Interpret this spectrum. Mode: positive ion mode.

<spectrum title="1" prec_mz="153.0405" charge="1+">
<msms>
<Peak mz="53.9392" intensity="568"/>
<Peak mz="55.0181" intensity="229" annotation="C3H3O+"/>
<Peak mz="55.0292" intensity="215" annotation="C2H3N2+"/>
<Peak mz="55.9346" intensity="622"/>
<Peak mz="57.0337" intensity="239" annotation="C3H5O+"/>
<Peak mz="59.0493" intensity="299"/>
<Peak mz="65.0386" intensity="271"/>
<Peak mz="70.9417" intensity="308"/>
<Peak mz="79.0542" intensity="656"/>
<Peak mz="88.9521" intensity="341"/>
<Peak mz="90.9713" intensity="245"/>
<Peak mz="93.0694" intensity="627"/>
<Peak mz="107.0492" intensity="577"/>
<Peak mz="107.0854" intensity="700"/>
<Peak mz="110.0347" intensity="4438" annotation="C4H4N3O+"/>
<Peak mz="111.0441" intensity="542"/>
<Peak mz="111.0802" intensity="365"/>
<Peak mz="111.9681" intensity="307"/>
<Peak mz="125.0596" intensity="540"/>
<Peak mz="128.0453" intensity="718"/>
<Peak mz="135.0435" intensity="311"/>
<Peak mz="135.0547" intensity="258"/>
<Peak mz="136.0141" intensity="1694"/>
<Peak mz="153.0406" intensity="10000" annotation="C5H5N4O2+ (precursor)"/>
</msms>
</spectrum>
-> C5H5N4O2+; most likely C5H4N4O2 as [M+H]+. No structure assigned. Confidence 0.90. It comes off at 1.5 min.
Chance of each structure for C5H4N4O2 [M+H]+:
Oxypurinol, O=c1nc2[nH][nH]cc-2c(=O)[nH]1, p=34%
7-hydroxy-1H-pyrazolo[5,4-d]pyrimidin-4-one, O=c1ncn(O)c2[nH]ncc12, p=5%
none of these, p=61%

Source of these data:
Sample origin: Mus musculus
Instrument: Q Exactive
Material: feces
Extract: 70% methanol
Genotype: wild type
Project: BAAT knockout mouse metabolome
Tags: Mouse, bile acid, BAAT
